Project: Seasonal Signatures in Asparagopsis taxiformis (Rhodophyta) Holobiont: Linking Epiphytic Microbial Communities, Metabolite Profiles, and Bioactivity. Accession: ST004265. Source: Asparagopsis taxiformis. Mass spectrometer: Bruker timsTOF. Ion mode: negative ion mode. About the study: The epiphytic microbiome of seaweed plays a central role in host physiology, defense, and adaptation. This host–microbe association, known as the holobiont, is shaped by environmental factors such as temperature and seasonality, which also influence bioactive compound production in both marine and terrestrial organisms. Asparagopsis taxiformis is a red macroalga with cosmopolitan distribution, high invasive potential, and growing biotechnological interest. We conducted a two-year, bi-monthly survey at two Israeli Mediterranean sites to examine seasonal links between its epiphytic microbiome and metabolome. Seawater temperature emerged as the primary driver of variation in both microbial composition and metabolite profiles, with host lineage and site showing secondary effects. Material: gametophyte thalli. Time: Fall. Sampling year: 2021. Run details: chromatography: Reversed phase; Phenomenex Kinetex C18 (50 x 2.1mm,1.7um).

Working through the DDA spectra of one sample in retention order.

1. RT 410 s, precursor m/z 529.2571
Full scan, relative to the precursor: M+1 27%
peaks = [(529.2582,18),(527.2564,40),(302.2222,22),(301.2175,100,"C20H29O2-"),(227.0320,24,"C6H12O7P-"),(181.9512,10)]
The ion is C26H42O9P-. Class: Glycerophospholipids.

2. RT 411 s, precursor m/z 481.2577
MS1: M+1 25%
peaks = [(481.2590,53,"precursor"),(254.2230,22),(253.2167,100,"C16H29O2-"),(252.2027,12),(251.2017,11,"C16H27O2-"),(227.0331,17,"C6H12O7P-"),(152.9967,28,"C3H6O5P-")]
Fragments are those of a lysophosphatidylglycerol. Mass fits LPG 16:1, C22H43O9P, as [M-H]-.

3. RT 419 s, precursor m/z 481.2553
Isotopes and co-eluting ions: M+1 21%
peaks = [(254.2202,25),(253.2170,52,"C16H29O2-"),(245.0423,100,"C6H14O8P-"),(227.2026,18,"C14H27O2-"),(153.9977,14),(152.9952,24,"C3H6O5P-"),(126.9058,14)]
Level 3: LPG 16:1 | C22H43O9P | [M-H]-.

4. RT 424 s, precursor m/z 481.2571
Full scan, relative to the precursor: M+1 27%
peaks = [(481.2563,48,"precursor"),(255.2357,28),(253.2180,30,"C16H29O2-"),(245.0435,100,"C6H14O8P-"),(227.0348,15),(152.9959,65,"C3H6O5P-"),(103.0344,6)]
Level 3: LPG 16:1 | C22H43O9P | [M-H]-.

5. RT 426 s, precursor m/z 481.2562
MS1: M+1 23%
peaks = [(481.2554,50,"precursor"),(255.2303,82),(254.2229,7),(253.2159,62),(246.0481,18),(245.0446,100),(227.0310,33),(171.0051,8),(152.9956,45,"C3H6O5P-")]
Fragments are those of a lysophosphatidylglycerol. Mass fits LPG 16:1, C22H43O9P, as [M-H]-. The chain is known only by its carbons and double bonds.

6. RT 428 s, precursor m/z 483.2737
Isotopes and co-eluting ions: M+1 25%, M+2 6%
peaks = [(483.2707,16,"precursor"),(277.1452,6),(256.2343,24),(255.2326,100,"C16H31O2-"),(254.2220,6),(253.2146,6),(245.0450,17),(227.0307,7),(153.9984,5),(152.9973,16),(117.8737,7)]
lysophosphatidylglycerol; LPG 16:0; C22H45O9P; [M-H]-.

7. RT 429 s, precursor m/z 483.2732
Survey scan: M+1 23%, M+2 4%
peaks = [(483.2765,30,"precursor"),(256.2365,13),(255.2329,100,"C16H31O2-"),(245.0425,5,"C6H14O8P-"),(227.0302,7),(152.9962,12,"C3H6O5P-")]
Fragments are those of a lysophosphatidylglycerol. Mass fits LPG 16:0, C22H45O9P, as [M-H]-.

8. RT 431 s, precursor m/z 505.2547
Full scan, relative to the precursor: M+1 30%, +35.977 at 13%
peaks = [(505.2487,29),(268.0266,50),(267.0260,100,"C6H13NaO8P-"),(227.0314,61),(192.9886,47,"C3H7NaO6P-"),(152.9962,90),(113.0253,29,"C5H5O3-")]
Lipid LPG 16:0 (C22H45O9P, [M+Na-2H]-); chains and positions are not fixed. Another ion of the same compound would help confirm this.

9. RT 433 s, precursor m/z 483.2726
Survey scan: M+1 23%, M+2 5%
peaks = [(483.2715,33,"precursor"),(256.2349,20),(255.2330,100,"C16H31O2-"),(227.0318,12,"C6H12O7P-"),(152.9956,16,"C3H6O5P-")]
Level 3: LPG 16:0 | C22H45O9P | [M-H]-. Branching and the place of the chain on the backbone are not determined.

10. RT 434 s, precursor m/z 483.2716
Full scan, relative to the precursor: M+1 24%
peaks = [(483.2720,23,"precursor"),(391.2213,5),(256.2365,11),(255.2325,100,"C16H31O2-"),(245.0440,4),(227.0325,6,"C6H12O7P-"),(152.9947,13)]
lysophosphatidylglycerol; LPG 16:0; C22H45O9P; [M-H]-. The spectrum gives chain length, not branching or attachment site.

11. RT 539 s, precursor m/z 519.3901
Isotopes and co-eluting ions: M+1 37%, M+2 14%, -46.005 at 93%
peaks = [(474.3881,37),(473.3863,100,"C27H53O6-"),(126.9046,24),(110.9003,24)]
The ion is C28H55O8-.

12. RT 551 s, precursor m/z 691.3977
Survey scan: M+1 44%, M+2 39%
peaks = [(691.4024,29,"precursor"),(657.4237,13),(656.4293,17,"C39H60O8-•"),(656.4156,18),(655.4219,100,"C39H59O8-"),(284.2598,9),(281.2537,13)]
Likely formula C39H60O8 ([M+Cl]-, ion C39H60ClO8-). Class: Benzene and substituted derivatives. Another ion of the same compound would help confirm this.

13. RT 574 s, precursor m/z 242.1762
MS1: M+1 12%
peaks = [(242.1763,85,"precursor"),(226.1520,54),(225.1499,100,"C13H21O3-"),(224.1664,42,"C13H22NO2-"),(181.1598,34,"C12H21O-")]
Likely formula C13H25NO3 ([M-H]-, ion C13H24NO3-). Class: Fatty Acyls.
Structure candidates for C13H25NO3 [M-H]-, most likely first: 13-amino-13-oxotridecanoic acid, NC(=O)CCCCCCCCCCCC(=O)O (in silico) (0.17); none of these (0.83)
